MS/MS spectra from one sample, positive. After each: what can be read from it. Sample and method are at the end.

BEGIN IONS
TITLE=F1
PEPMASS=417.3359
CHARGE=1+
147.117 51 C11H15+
149.131 35 C11H17+
161.132 73 C12H17+
163.148 32 C12H19+
175.147 59 C13H19+
181.122 33 C11H17O2+
189.162 30 C14H21+
195.139 31
201.162 48 C15H21+
207.137 26 C13H19O2+
215.178 53 C16H23+
243.210 24 C18H27+ (loss of C9H18O3)
247.169 25 C16H23O2+ (loss of C11H22O)
275.201 26
339.266 22 C24H35O+ (loss of C3H10O2)
357.279 100 C24H37O2+ (loss of C3H8O)
358.284 35
399.326 47
END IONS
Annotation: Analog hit: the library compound | CC(CCC(=O)O)C1CCC2C3CCC4C(O)C(O)CCC4(C)C3CCC12C | [M+H-H2O]+ | delta +42.0470 | +C3H6. 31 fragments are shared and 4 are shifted. Ion formula C27H45O3+. The formula is firmer than the structure. Retention 3.7 min.

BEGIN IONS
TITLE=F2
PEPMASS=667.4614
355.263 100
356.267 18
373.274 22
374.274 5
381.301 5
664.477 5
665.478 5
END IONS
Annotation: Unknown. Retention 3.8 min.

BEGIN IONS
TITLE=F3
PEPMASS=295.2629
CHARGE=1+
147.116 100 C11H15+ (loss of C8H20O2)
149.132 42 C11H17+ (loss of C8H18O2)
151.111 32 C10H15O+ (loss of C9H20O)
153.127 16 C10H17O+ (loss of C9H18O)
161.131 80 C12H17+ (loss of C7H18O2)
162.136 19
163.147 57 C12H19+ (loss of C7H16O2)
165.128 18 C11H17O+ (loss of C8H18O)
165.163 15 C12H21+ (loss of C7H14O2)
175.147 64
179.142 15 C12H19O+ (loss of C7H16O)
179.178 14 C13H23+ (loss of C6H12O2)
189.164 35
219.210 16 C16H27+ (loss of C3H8O2)
245.227 79
246.229 14
263.235 36 C18H31O+ (loss of CH4O)
264.241 16
END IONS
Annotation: Ion C19H35O2+, likely [M+H]+ of C19H34O2; structure open. Likely class: Fatty Acyls. Confidence 0.93. Retention 4.0 min.

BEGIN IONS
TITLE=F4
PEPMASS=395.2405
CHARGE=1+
155.031 100 C5H8NaO4+
156.033 5
263.198 74 C15H28NaO2+ (loss of C5H8O4)
264.202 11
281.208 11 C15H30NaO3+ (loss of C5H6O3)
353.194 4
395.241 24 C20H36NaO6+ precursor
END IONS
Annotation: Ion C20H36NaO6+, likely [M+Na]+ of C20H36O6; structure open. Confidence 0.96. Retention 4.2 min.

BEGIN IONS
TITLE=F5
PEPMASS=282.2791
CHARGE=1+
147.115 15 C11H15+ (loss of C7H21NO)
149.131 87 C11H17+ (loss of C7H19NO)
151.148 14 C11H19+ (loss of C7H17NO)
153.127 26 C10H17O+ (loss of C8H19N)
156.138 21 C9H18NO+ (loss of C9H18)
163.148 49
167.143 17 C11H19O+ (loss of C7H17N)
170.152 17
177.163 26
191.180 15
195.175 13
198.185 13 C12H24NO+ (loss of C6H12)
198.221 18 C13H28N+ (loss of C5H8O)
240.268 82 C16H34N+ (loss of C2H2O)
247.244 57
264.268 16 C18H34N+ (loss of H2O)
265.251 41 C18H33O+ (loss of NH3)
282.279 100 C18H36NO+ precursor
END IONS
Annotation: Ion C18H36NO+, likely [M+H]+ of C18H35NO; structure open. Confidence 0.92. Retention 4.3 min.

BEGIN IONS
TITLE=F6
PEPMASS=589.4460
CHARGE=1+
213.164 4 C16H21+
245.154 10 C16H21O2+
319.241 4 C24H31+
337.251 6
355.263 100 C24H35O2+
356.267 27
357.270 4
373.275 9
END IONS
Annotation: C36H60O6, seen as [M+H]+: *OC1CCC2(C)C(C1)CC(O)C1C2CC(O)C2(C)C(C(C)CCC(=O)O)CCC12 with * = one 12:1 acyl chain. Retention 4.6 min.

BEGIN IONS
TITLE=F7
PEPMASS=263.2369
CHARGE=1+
145.100 12
147.117 100 C11H15+ (loss of C7H16O)
148.119 12
149.132 37 C11H17+ (loss of C7H14O)
151.116 10
151.148 17 C11H19+ (loss of C7H12O)
161.131 68 C12H17+ (loss of C6H14O)
163.148 37 C12H19+ (loss of C6H12O)
165.163 15 C12H21+ (loss of C6H10O)
175.148 44 C13H19+ (loss of C5H12O)
176.154 11 C13H20+•
179.177 14
189.164 18
203.179 8 C15H23+ (loss of C3H8O)
219.210 31 C16H27+ (loss of C2H4O)
245.226 88 C18H29+ (loss of H2O)
246.230 14
263.235 49 C18H31O+ precursor
END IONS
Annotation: Ion formula C18H31O+; adduct and structure open. Possibly formed in the source. Confidence 1.00. Retention 4.6 min.

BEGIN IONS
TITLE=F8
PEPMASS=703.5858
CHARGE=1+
347.314 8 C20H43O4+
349.235 100 C21H33O4+
350.238 18
363.288 68 C23H39O3+
364.292 14
377.267 27 C23H37O4+
378.271 6
END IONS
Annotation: Ion formula C44H79O6+; adduct and structure open. Confidence 0.96. Retention 4.7 min.

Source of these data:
Mass spectrometer: maXis
This injection: run type: standard; material: synthetic acyl ester mixture with fatty acid C12:1; method: LC-MS/MS, maXis Q-ToF, positive mode
Dataset: Synthetic mixtures of acyl esters
